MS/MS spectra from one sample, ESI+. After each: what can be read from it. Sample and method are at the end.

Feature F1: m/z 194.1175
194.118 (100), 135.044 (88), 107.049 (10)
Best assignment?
The ion is C11H16NO2+. It comes off at 15.3 min.
Assigned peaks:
  m/z 107.049 C7H7O+ (loss of C4H9NO)
  m/z 135.044 C8H7O2+ (loss of C3H9N)
  m/z 194.118 C11H16NO2+ (precursor)

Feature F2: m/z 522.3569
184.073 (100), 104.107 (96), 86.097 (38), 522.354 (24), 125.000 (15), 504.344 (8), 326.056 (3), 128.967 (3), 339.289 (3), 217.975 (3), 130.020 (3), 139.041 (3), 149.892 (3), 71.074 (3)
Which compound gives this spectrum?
[M+H]+ of LPC 18:1, C26H52NO7P (rule-based lipid annotation). The chain is known only by its carbons and double bonds. It comes off at 13.9 min.
Assigned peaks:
  m/z 86.097 C5H12N+
  m/z 104.107 C5H14NO+
  m/z 125.000 C2H6O4P+
  m/z 184.073 C5H15NO4P+
  m/z 522.354 C26H53NO7P+ (precursor)

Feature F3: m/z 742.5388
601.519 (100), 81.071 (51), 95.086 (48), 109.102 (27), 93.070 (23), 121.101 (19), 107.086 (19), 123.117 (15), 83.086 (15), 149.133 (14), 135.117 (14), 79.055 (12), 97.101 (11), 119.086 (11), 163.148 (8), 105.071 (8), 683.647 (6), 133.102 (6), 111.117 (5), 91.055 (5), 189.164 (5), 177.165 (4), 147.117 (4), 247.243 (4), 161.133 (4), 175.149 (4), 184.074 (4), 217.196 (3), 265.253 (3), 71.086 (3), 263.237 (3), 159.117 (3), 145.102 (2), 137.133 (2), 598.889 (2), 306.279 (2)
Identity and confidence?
phosphatidylethanolamine; PE 36:3; C41H76NO8P; [M+H]+. It comes off at 14.0 min.
Assigned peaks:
  m/z 79.055 C6H7+
  m/z 81.071 C6H9+
  m/z 83.086 C6H11+
  m/z 91.055 C7H7+
  m/z 93.070 C7H9+
  m/z 95.086 C7H11+
  m/z 97.101 C7H13+
  m/z 105.071 C8H9+
  m/z 107.086 C8H11+
  m/z 109.102 C8H13+
  m/z 111.117 C8H15+
  m/z 119.086 C9H11+
  m/z 121.101 C9H13+
  m/z 123.117 C9H15+
  m/z 133.102 C10H13+
  m/z 135.117 C10H15+
  m/z 147.117 C11H15+
  m/z 149.133 C11H17+
  m/z 161.133 C12H17+
  m/z 163.148 C12H19+
  m/z 175.149 C13H19+
  m/z 177.165 C13H21+
  m/z 189.164 C14H21+
  m/z 247.243 C18H31+

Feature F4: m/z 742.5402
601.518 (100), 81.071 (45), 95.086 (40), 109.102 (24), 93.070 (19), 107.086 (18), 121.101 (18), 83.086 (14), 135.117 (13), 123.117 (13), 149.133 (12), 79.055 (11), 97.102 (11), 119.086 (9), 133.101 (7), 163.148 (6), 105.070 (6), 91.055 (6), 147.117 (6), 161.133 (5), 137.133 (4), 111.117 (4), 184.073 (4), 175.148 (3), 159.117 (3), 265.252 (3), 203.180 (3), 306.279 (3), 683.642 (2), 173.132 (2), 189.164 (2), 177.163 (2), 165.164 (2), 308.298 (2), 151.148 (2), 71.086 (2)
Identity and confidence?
Level 3: PE 36:3 | C41H76NO8P | [M+H]+. It comes off at 14.0 min.
Assigned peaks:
  m/z 79.055 C6H7+
  m/z 81.071 C6H9+
  m/z 83.086 C6H11+
  m/z 91.055 C7H7+
  m/z 93.070 C7H9+
  m/z 95.086 C7H11+
  m/z 97.102 C7H13+
  m/z 105.070 C8H9+
  m/z 107.086 C8H11+
  m/z 109.102 C8H13+
  m/z 111.117 C8H15+
  m/z 119.086 C9H11+
  m/z 121.101 C9H13+
  m/z 123.117 C9H15+
  m/z 133.101 C10H13+
  m/z 135.117 C10H15+
  m/z 137.133 C10H17+
  m/z 147.117 C11H15+
  m/z 149.133 C11H17+
  m/z 161.133 C12H17+
  m/z 163.148 C12H19+

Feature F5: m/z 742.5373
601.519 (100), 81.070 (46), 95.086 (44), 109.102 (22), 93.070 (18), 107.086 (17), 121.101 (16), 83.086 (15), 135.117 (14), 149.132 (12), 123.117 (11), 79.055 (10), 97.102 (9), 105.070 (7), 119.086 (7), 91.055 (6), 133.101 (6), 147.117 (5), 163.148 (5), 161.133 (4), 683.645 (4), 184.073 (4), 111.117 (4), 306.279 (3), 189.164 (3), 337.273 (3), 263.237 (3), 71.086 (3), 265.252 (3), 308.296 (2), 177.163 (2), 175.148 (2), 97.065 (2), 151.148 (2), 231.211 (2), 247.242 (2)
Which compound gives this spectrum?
Lipid: PE 36:3 (C41H76NO8P, [M+H]+). It comes off at 13.9 min.
Assigned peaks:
  m/z 79.055 C6H7+
  m/z 81.070 C6H9+
  m/z 83.086 C6H11+
  m/z 91.055 C7H7+
  m/z 93.070 C7H9+
  m/z 95.086 C7H11+
  m/z 97.102 C7H13+
  m/z 105.070 C8H9+
  m/z 107.086 C8H11+
  m/z 109.102 C8H13+
  m/z 119.086 C9H11+
  m/z 121.101 C9H13+
  m/z 123.117 C9H15+
  m/z 133.101 C10H13+
  m/z 135.117 C10H15+
  m/z 147.117 C11H15+
  m/z 149.132 C11H17+
  m/z 161.133 C12H17+
  m/z 163.148 C12H19+

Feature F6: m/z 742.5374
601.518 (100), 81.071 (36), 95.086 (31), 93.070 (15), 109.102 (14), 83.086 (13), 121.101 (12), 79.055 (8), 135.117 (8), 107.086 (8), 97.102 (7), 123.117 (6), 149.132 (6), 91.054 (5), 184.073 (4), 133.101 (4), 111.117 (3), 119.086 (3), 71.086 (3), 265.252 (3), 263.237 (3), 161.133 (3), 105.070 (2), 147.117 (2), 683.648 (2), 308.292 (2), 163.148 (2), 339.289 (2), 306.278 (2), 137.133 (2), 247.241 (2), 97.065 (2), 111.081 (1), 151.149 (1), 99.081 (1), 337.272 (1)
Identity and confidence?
PE 36:3, C41H76NO8P, [M+H]+; phosphatidylethanolamine by its class-specific fragments. It comes off at 13.8 min.
Assigned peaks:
  m/z 79.055 C6H7+
  m/z 81.071 C6H9+
  m/z 83.086 C6H11+
  m/z 91.054 C7H7+
  m/z 93.070 C7H9+
  m/z 95.086 C7H11+
  m/z 97.102 C7H13+
  m/z 107.086 C8H11+
  m/z 109.102 C8H13+
  m/z 121.101 C9H13+
  m/z 123.117 C9H15+
  m/z 135.117 C10H15+
  m/z 149.132 C11H17+

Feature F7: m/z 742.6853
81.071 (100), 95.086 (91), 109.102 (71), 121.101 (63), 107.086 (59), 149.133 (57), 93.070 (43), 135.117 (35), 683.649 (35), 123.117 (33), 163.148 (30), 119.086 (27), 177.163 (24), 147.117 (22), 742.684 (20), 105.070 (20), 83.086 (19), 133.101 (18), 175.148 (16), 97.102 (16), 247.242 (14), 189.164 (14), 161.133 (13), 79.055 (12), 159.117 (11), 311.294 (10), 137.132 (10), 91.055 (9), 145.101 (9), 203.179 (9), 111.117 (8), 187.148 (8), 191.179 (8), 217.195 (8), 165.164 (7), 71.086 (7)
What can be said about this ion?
Ion C52H88NO+; neutral C52H84O, RDBE 11; structure open. It comes off at 15.2 min.
Assigned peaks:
  m/z 71.086 C5H11+
  m/z 79.055 C6H7+
  m/z 81.071 C6H9+
  m/z 83.086 C6H11+
  m/z 91.055 C7H7+
  m/z 93.070 C7H9+
  m/z 95.086 C7H11+
  m/z 97.102 C7H13+
  m/z 105.070 C8H9+
  m/z 107.086 C8H11+
  m/z 109.102 C8H13+
  m/z 111.117 C8H15+
  m/z 119.086 C9H11+
  m/z 121.101 C9H13+
  m/z 123.117 C9H15+
  m/z 133.101 C10H13+
  m/z 135.117 C10H15+
  m/z 137.132 C10H17+
  m/z 145.101 C11H13+
  m/z 147.117 C11H15+
  m/z 149.133 C11H17+
  m/z 159.117 C12H15+
  m/z 161.133 C12H17+
  m/z 163.148 C12H19+
  m/z 165.164 C12H21+
  m/z 175.148 C13H19+
  m/z 177.163 C13H21+
  m/z 187.148 C14H19+
  m/z 189.164 C14H21+
  m/z 191.179 C14H23+
  m/z 203.179 C15H23+
  m/z 217.195 C16H25+
  m/z 683.649 C50H83+ (loss of C2H5NO)
  m/z 742.684 C52H88NO+ (precursor)

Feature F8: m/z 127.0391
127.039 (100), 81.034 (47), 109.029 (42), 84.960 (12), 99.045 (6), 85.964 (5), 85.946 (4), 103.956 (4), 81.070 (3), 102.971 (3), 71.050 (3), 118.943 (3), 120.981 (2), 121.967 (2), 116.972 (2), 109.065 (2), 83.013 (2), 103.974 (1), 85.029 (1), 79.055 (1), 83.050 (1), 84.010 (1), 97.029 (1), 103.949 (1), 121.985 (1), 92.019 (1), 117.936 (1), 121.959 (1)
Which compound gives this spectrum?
The ion is C6H7O3+. It comes off at 15.9 min.
Assigned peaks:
  m/z 71.050 C4H7O+ (loss of C2O2)
  m/z 81.034 C5H5O+ (loss of CH2O2)
  m/z 99.045 C5H7O2+ (loss of CO)
  m/z 109.029 C6H5O2+ (loss of H2O)
  m/z 127.039 C6H7O3+ (precursor)

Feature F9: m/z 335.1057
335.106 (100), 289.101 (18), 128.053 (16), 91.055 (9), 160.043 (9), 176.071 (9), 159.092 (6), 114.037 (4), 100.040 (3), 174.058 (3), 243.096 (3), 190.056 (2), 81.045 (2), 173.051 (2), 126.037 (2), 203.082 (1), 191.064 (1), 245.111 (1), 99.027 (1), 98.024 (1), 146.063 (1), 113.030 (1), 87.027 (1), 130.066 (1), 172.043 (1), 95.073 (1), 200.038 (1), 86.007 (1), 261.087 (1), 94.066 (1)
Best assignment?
Tentative: Penicillin G (C16H18N2O4S, [M+H]+), CC1(C)SC2C(NC(=O)Cc3ccccc3)C(=O)N2C1C(=O)O, or a close isomer. Class: Carboxylic acids and derivatives. It comes off at 15.9 min.
Assigned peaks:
  m/z 81.045 C4H5N2+
  m/z 91.055 C7H7+
  m/z 114.037 C5H8NS+
  m/z 128.053 C6H10NS+
  m/z 159.092 C10H11N2+ (loss of C6H8O4S)
  m/z 160.043 C6H10NO2S+ (loss of C10H9NO2)
  m/z 176.071 C10H10NO2+ (loss of C6H9NO2S)
  m/z 289.101 C15H17N2O2S+ (loss of CH2O2)
  m/z 335.106 C16H19N2O4S+ (precursor)

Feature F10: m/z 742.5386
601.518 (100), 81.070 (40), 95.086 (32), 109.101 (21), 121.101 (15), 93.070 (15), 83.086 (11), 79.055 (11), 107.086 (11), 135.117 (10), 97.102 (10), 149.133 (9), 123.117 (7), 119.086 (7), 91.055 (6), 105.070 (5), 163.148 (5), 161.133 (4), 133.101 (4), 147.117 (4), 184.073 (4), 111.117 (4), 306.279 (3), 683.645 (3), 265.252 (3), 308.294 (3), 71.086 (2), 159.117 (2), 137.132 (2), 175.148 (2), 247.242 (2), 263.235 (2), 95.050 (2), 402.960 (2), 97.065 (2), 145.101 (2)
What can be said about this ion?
PE 36:3, C41H76NO8P, [M+H]+; phosphatidylethanolamine by its class-specific fragments. Sum composition; the individual chains are not resolved. It comes off at 13.9 min.
Assigned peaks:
  m/z 79.055 C6H7+
  m/z 81.070 C6H9+
  m/z 83.086 C6H11+
  m/z 91.055 C7H7+
  m/z 93.070 C7H9+
  m/z 95.086 C7H11+
  m/z 97.102 C7H13+
  m/z 105.070 C8H9+
  m/z 107.086 C8H11+
  m/z 109.101 C8H13+
  m/z 119.086 C9H11+
  m/z 121.101 C9H13+
  m/z 123.117 C9H15+
  m/z 133.101 C10H13+
  m/z 135.117 C10H15+
  m/z 147.117 C11H15+
  m/z 149.133 C11H17+
  m/z 161.133 C12H17+
  m/z 163.148 C12H19+

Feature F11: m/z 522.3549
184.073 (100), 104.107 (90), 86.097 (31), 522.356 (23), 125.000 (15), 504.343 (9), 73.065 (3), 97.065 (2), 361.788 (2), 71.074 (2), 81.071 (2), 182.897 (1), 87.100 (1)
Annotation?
Lipid: LPC 18:1 (C26H52NO7P, [M+H]+). It comes off at 13.8 min.
Assigned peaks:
  m/z 86.097 C5H12N+
  m/z 104.107 C5H14NO+
  m/z 125.000 C2H6O4P+
  m/z 184.073 C5H15NO4P+
  m/z 522.356 C26H53NO7P+ (precursor)

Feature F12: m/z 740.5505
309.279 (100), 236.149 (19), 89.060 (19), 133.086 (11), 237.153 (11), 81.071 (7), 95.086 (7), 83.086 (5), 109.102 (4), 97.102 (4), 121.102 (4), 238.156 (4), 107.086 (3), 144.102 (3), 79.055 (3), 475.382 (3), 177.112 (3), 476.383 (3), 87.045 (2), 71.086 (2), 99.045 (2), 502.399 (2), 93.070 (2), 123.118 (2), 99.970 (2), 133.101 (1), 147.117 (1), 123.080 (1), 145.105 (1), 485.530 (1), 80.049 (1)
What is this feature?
C38H78NO12+; most likely C38H74O12 as [M+NH4]+. No structure assigned. Class: Fatty Acyls. It comes off at 14.5 min.
Ranked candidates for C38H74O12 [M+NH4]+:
  22% CCCCCCCCC=CCCCCCCCC(=O)OCCOCCOCCOCCOCCOCCOCCOCCOCCOCCO (in silico)
  78% other
Assigned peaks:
  m/z 81.071 C6H9+
  m/z 83.086 C6H11+
  m/z 89.060 C4H9O2+
  m/z 95.086 C7H11+
  m/z 109.102 C8H13+
  m/z 133.086 C6H13O3+
  m/z 236.149 C10H22NO5+
  m/z 237.153 C17H19N+•
  m/z 309.279 C20H37O2+

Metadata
Study organism: Streptomyces
Acquired on: Q Exactive
Study: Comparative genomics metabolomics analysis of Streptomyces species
